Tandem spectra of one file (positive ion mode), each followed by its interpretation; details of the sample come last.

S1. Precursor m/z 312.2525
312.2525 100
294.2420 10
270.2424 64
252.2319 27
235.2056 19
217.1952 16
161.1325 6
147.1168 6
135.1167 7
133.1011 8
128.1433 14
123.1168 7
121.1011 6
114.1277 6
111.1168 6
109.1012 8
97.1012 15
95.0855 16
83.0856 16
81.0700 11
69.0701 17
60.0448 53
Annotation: Composition C18H34NO3+; not identified further. (p = 1.00). tR 566 s.
Fragment ions: 312.2525: C18H34NO3+ precursor; 294.2420: C18H32NO2+ (loss of H2O); 270.2424: C16H32NO2+ (loss of C2H2O); 252.2319: C16H30NO+ (loss of C2H4O2); 235.2056: C16H27O+ (loss of C2H7NO2); 217.1952: C16H25+ (loss of C2H9NO3); 161.1325: C12H17+; 147.1168: C11H15+; 135.1167: C10H15+; 133.1011: C10H13+; 128.1433: C8H18N+; 123.1168: C9H15+; 121.1011: C9H13+; 114.1277: C7H16N+; 111.1168: C8H15+; 109.1012: C8H13+; 97.1012: C7H13+; 95.0855: C7H11+; 83.0856: C6H11+; 81.0700: C6H9+; 69.0701: C5H9+; 60.0448: C2H6NO+

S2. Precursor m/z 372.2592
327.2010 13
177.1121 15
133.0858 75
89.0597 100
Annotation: Likely formula C16H34O8 ([M+NH4]+, ion C16H38NO8+). Likely class: Organooxygen compounds. (p = 0.96). tR 132 s.
Fragment ions: 327.2010: C14H31O8+ (loss of C2H7N); 177.1121: C8H17O4+; 133.0858: C6H13O3+; 89.0597: C4H9O2+
Structure candidates for C16H34O8 [M+NH4]+, most likely first: CCOCCOCCOCCOCCOCCOCCOCCO: 0.30; not listed: 0.70

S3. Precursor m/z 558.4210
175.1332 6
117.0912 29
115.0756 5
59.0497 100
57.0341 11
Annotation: [M+NH4]+ of C27H56O10: PPG (9), CC(O)COC(C)COC(C)COC(C)COC(C)COC(C)COC(C)COC(C)COC(C)CO. Likely class: Organooxygen compounds. (p = 0.97). tR 646 s.
Fragment ions: 175.1332: C9H19O3+; 117.0912: C6H13O2+; 115.0756: C6H11O2+; 59.0497: C3H7O+; 57.0341: C3H5O+
Structure candidates for C27H56O10 [M+NH4]+, most likely first: PPG (9), CC(O)COC(C)COC(C)COC(C)COC(C)COC(C)COC(C)COC(C)COC(C)CO: 0.97; not listed: 0.03

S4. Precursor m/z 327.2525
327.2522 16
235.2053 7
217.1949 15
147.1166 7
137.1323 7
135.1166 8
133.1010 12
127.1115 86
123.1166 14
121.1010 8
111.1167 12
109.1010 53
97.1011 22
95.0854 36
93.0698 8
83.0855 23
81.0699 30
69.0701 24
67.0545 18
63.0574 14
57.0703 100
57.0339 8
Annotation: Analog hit: MG 14:0 | [M+H-H2O]+ | delta +42.0106 | +C2H2O. 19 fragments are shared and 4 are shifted. Ion formula C19H35O4+. The formula is firmer than the structure. tR 538 s.
Fragment ions: 327.2522: C19H35O4+ precursor; 235.2053: C16H27O+ (loss of C3H8O3); 137.1323: C10H17+; 127.1115: C8H15O+; 123.1166: C9H15+; 121.1010: C9H13+; 111.1167: C8H15+; 109.1010: C8H13+; 97.1011: C7H13+; 95.0854: C7H11+; 93.0698: C7H9+; 83.0855: C6H11+; 81.0699: C6H9+; 69.0701: C5H9+; 67.0545: C5H7+; 57.0703: C4H9+; 57.0339: C3H5O+

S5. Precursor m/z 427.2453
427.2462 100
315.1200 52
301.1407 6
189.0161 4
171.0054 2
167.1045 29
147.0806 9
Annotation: Likely formula C24H36O5 ([M+Na]+, ion C24H36NaO5+). Likely class: Benzene and substituted derivatives. (p = 0.96). tR 618 s.
Fragment ions: 427.2462: C24H36NaO5+ precursor; 315.1200: C16H20NaO5+; 301.1407: C16H22NaO4+; 189.0161: C8H6NaO4+; 167.1045: C8H16NaO2+; 147.0806: C10H11O+
Structure candidates for C24H36O5 [M+Na]+, most likely first: CCCCC(CC)COC(=O)c1ccccc1C(=O)OCC(CC)CCC(C)=O (in silico): 0.08; 2-O-octanoyl 1-O-octyl benzene-1,2-dicarboxylate, CCCCCCCCOC(=O)c1ccccc1C(=O)OC(=O)CCCCCCC: 0.05; not listed: 0.87

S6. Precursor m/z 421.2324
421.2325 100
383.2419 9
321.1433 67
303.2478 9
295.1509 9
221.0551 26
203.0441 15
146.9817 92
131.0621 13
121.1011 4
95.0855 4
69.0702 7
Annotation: Likely formula C18H39O7P ([M+Na]+, ion C18H39NaO7P+). (p = 0.95). tR 567 s.
Fragment ions: 421.2325: C18H39NaO7P+ precursor; 321.1433: C12H27NaO6P+; 221.0551: C6H15NaO5P+; 203.0441: C6H13NaO4P+; 146.9817: C2H5NaO4P+; 121.1011: C9H13+; 95.0855: C7H11+; 69.0702: C5H9+
Structure candidates for C18H39O7P [M+Na]+, most likely first: Tri(butoxyethyl)phosphate, CCCCOCCOP(=O)(OCCOCCCC)OCCOCCCC: 0.16; not listed: 0.84

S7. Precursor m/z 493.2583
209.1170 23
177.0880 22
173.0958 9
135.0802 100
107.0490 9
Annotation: Composition C30H37O6+; not identified further. (p = 0.99). tR 509 s.
Fragment ions: 209.1170: C12H17O3+; 173.0958: C12H13O+; 135.0802: C9H11O+; 107.0490: C7H7O+

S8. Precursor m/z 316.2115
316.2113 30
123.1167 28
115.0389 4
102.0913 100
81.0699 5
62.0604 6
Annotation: Likely formula C16H29NO5 ([M+H]+, ion C16H30NO5+). Likely class: Fatty Acyls. (p = 0.91). tR 126 s.
Fragment ions: 316.2113: C16H30NO5+ precursor; 123.1167: C9H15+; 115.0389: C5H7O3+; 102.0913: C5H12NO+; 81.0699: C6H9+; 62.0604: C2H8NO+
Structure candidates for C16H29NO5 [M+H]+, most likely first: COC(=O)CCC(=O)OCCN1C(C)(C)CC(O)CC1(C)C: 0.11; CC1(C)CC(OC(=O)CCCC(=O)O)CC(C)(C)N1CCO (in silico): 0.03; COC(=O)CCC(=O)OC1CC(C)(C)N(CCO)C(C)(C)C1 (in silico): 0.03; not listed: 0.83

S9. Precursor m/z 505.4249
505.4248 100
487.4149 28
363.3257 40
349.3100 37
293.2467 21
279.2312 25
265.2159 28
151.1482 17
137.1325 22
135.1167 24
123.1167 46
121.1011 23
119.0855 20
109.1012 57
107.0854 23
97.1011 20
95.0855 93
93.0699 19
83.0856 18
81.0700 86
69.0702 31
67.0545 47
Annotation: Composition C32H57O4+; not identified further. Likely class: Fatty Acyls. (p = 0.94). tR 529 s.
Fragment ions: 505.4248: C32H57O4+ precursor; 487.4149: C32H55O3+ (loss of H2O); 363.3257: C24H43O2+; 349.3100: C23H41O2+; 293.2467: C19H33O2+; 279.2312: C18H31O2+; 265.2159: C17H29O2+; 151.1482: C11H19+; 137.1325: C10H17+; 135.1167: C10H15+; 123.1167: C9H15+; 121.1011: C9H13+; 119.0855: C9H11+; 109.1012: C8H13+; 107.0854: C8H11+; 97.1011: C7H13+; 95.0855: C7H11+; 93.0699: C7H9+; 83.0856: C6H11+; 81.0700: C6H9+; 69.0702: C5H9+; 67.0545: C5H7+

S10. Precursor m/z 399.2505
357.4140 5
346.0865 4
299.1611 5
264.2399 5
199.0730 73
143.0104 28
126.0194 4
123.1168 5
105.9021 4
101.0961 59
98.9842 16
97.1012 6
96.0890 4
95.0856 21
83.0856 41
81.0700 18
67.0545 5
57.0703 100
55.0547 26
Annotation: Tentative: Tri(butoxyethyl)phosphate (C18H39O7P, [M+H]+), O(CCCC)CCOP(=O)(OCCOCCCC)OCCOCCCC, or a close isomer. tR 566 s.
Fragment ions: 299.1611: C12H28O6P+; 199.0730: C6H16O5P+; 143.0104: C2H8O5P+; 101.0961: C6H13O+; 98.9842: H4O4P+; 83.0856: C6H11+; 57.0703: C4H9+; 55.0547: C4H7+

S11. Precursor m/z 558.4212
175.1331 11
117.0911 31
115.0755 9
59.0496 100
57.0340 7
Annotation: [M+NH4]+ of C27H56O10: PPG (9), CC(O)COC(C)COC(C)COC(C)COC(C)COC(C)COC(C)COC(C)COC(C)CO. Likely class: Organooxygen compounds. (p = 0.96). tR 671 s.
Fragment ions: 175.1331: C9H19O3+; 117.0911: C6H13O2+; 115.0755: C6H11O2+; 59.0496: C3H7O+; 57.0340: C3H5O+
Structure candidates for C27H56O10 [M+NH4]+, most likely first: PPG (9), CC(O)COC(C)COC(C)COC(C)COC(C)COC(C)COC(C)COC(C)COC(C)CO: 0.96; not listed: 0.04

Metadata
Species: Methanobacterium
Instrument: Q-Exactive
Study design: Untargeted LC-MS/MS natural product screening of a methane-producing archaeon (Methanobacterium). Wild type, a 15N-labelled wild type and a knockout strain were each run in duplicate.
Genotype: wild type
Treatment: 15N labelling
Method: Q-Exactive, MS2 high resolution
Title: Methanobacter - Natural Product screen
MassIVE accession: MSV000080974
